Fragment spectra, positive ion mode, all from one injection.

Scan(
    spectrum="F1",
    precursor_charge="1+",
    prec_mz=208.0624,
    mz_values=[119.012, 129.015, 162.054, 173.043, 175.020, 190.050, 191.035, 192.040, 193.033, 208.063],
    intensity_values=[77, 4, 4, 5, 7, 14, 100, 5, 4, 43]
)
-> Composition C7H14NO4S+; not identified further. Class: Carboxylic acids and derivatives. (p = 0.92). RT 21 s.

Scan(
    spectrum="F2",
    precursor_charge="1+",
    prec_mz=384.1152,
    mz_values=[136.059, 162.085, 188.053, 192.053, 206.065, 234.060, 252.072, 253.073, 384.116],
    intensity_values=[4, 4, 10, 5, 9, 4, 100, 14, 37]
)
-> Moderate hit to S-N6-succinyladenosine, O=C(O)CC(Nc1ncnc2c1ncn2C1OC(CO)C(O)C1O)C(=O)O; C14H17N5O8 as [M+H]+. The formula is firmer than the structure. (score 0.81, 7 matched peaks). RT 69 s.

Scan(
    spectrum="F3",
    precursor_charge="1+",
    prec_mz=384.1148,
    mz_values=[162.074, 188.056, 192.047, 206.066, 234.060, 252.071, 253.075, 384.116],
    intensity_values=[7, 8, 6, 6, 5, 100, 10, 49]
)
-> Level 2: S-N6-succinyladenosine | C14H17N5O8 | [M+H]+ | O=C(O)CC(Nc1ncnc2c1ncn2C1OC(CO)C(O)C1O)C(=O)O. (Nucleosides, nucleotides, and analogues > Purine nucleosides). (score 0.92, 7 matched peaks). RT 71 s.

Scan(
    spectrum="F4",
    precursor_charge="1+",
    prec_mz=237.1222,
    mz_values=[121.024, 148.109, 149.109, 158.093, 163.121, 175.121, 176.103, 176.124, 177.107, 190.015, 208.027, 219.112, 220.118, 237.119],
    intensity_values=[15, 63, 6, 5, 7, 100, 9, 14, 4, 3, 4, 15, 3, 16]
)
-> Composition C12H17N2O3+; not identified further. (p = 1.00). RT 71 s.

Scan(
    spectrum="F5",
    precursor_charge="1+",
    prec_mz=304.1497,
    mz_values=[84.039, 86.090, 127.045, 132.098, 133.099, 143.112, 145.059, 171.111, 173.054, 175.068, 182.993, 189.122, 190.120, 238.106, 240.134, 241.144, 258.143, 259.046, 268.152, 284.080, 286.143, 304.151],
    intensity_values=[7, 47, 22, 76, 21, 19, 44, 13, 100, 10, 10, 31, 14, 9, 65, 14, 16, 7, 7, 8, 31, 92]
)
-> Fragment formulas: 240.134 C11H18N3O3+, 189.122 C8H17N2O3+, 173.054 C6H9N2O4+, 145.059 C5H9N2O3+. C12H22N3O6+; most likely C12H21N3O6 as [M+H]+. No structure assigned. Class: Polypeptides. (p = 0.96). RT 76 s.
Ranked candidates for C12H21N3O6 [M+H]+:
Asp-Gly-Leu, CC(C)CC(NC(=O)CNC(=O)C(N)CC(=O)O)C(=O)O (0.06)
Asp-Gly-Ile, CCC(C)C(NC(=O)CNC(=O)C(N)CC(=O)O)C(=O)O (0.06)
something else (0.88)

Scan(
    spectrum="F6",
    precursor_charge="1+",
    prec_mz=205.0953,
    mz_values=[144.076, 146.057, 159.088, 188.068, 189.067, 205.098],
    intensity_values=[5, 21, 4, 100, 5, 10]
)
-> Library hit: Tryptophan; C11H12N2O2; [M+H]+; O=C(O)C(N)Cc1c[nH]c2ccccc12. Alternative with the same formula: O=C(O)CNCc1c[nH]c2ccccc12. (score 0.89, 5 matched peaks). RT 79 s.

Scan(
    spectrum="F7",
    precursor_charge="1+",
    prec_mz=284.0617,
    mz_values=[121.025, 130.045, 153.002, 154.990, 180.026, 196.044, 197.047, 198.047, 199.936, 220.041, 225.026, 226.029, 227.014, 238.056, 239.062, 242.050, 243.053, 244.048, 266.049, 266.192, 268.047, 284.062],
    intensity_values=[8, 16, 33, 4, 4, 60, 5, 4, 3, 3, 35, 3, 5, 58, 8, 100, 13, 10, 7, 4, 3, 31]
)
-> Main product ions: 242.050 C7H16NO4S2+, 238.056 C8H16NO3S2+, 196.044 C6H14NO2S2+. C9H18NO5S2+; most likely C9H17NO5S2 as [M+H]+. No structure assigned. Class: Carboxylic acids and derivatives. (p = 0.98). RT 80 s.
Ranked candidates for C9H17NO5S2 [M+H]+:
2-acetamido-3-(2-ethylsulfonylethylsulfanyl)propanoic acid, CCS(=O)(=O)CCSCC(NC(C)=O)C(=O)O (0.51)
CC(=O)NC(CSCCCS(C)(=O)=O)C(=O)O (in silico) (0.03)
something else (0.46)

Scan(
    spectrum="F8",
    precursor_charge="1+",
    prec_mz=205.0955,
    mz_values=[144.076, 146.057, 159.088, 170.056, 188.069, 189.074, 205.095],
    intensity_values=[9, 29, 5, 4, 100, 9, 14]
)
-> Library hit: Tryptophan; C11H12N2O2; [M+H]+; c1(CC(N)C(=O)O)c[nH]c2ccccc12. The isomer O=C(O)CNCc1c[nH]c2ccccc12 fits about as well. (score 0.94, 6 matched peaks). RT 80 s.

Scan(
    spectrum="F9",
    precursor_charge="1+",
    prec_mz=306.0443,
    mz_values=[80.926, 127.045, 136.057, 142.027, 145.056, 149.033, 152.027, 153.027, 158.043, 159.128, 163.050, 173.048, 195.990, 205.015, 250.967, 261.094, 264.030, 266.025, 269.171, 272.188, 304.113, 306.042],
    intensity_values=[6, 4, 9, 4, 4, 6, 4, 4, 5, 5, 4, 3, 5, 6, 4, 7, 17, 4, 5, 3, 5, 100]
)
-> C9H17NNaO5S2+; most likely C9H17NO5S2 as [M+Na]+. No structure assigned. Another ion of the same compound would help confirm this. (p = 0.92). RT 86 s.

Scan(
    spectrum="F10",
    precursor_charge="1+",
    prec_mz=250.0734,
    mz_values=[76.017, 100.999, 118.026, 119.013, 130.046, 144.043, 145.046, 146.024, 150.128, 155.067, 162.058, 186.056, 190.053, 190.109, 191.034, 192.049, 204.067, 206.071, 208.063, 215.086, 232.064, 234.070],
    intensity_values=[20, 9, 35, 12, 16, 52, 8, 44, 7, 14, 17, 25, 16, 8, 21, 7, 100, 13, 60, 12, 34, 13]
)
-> Peaks explained: 208.063 C7H14NO4S+, 204.067 C8H14NO3S+, 144.043 C9H6NO+. C9H16NO5S+; most likely C9H15NO5S as [M+H]+. No structure assigned. Class: Carboxylic acids and derivatives. (p = 0.95). RT 113 s.
Ranked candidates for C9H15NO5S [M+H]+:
CC(=O)NC(CSCC(C)C(=O)O)C(=O)O (0.32)
CC(=O)NC(CSCCCC(=O)O)C(=O)O (in silico) (0.07)
3-[(2R)-2-acetamido-2-carboxyethyl]sulfanylbutanoic acid, CC(=O)NC(CSC(C)CC(=O)O)C(=O)O (0.03)
something else (0.58)

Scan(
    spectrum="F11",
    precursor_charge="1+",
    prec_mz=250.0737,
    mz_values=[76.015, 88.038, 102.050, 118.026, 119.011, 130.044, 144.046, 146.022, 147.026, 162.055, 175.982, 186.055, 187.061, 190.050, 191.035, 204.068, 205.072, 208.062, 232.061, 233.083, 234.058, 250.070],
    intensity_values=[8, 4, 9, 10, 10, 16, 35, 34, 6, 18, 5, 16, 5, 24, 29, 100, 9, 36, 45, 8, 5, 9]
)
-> Main product ions: 232.061 C9H14NO4S+, 208.062 C7H14NO4S+, 204.068 C8H14NO3S+, 144.046 C6H10NOS+. C9H16NO5S+; most likely C9H15NO5S as [M+H]+. No structure assigned. Class: Carboxylic acids and derivatives. (p = 0.97). RT 113 s.
Ranked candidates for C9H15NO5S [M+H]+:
CC(=O)NC(CSCC(C)C(=O)O)C(=O)O (0.32)
CC(=O)NC(CSCCCC(=O)O)C(=O)O (in silico) (0.07)
3-[(2R)-2-acetamido-2-carboxyethyl]sulfanylbutanoic acid, CC(=O)NC(CSC(C)CC(=O)O)C(=O)O (0.03)
something else (0.58)

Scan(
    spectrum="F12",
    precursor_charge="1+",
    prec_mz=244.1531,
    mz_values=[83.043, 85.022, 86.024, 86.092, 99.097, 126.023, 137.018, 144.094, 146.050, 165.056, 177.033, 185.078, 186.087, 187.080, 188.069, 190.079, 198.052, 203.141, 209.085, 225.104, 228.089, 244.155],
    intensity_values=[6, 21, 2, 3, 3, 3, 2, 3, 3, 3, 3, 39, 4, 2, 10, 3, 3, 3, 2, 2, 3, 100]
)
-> Composition C12H22NO4+; not identified further. Class: Fatty Acyls. (p = 1.00). RT 119 s.

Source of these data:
Species: Homo sapiens
Acquired on: maXis
Sample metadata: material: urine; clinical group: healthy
Project: DrugMetabolism
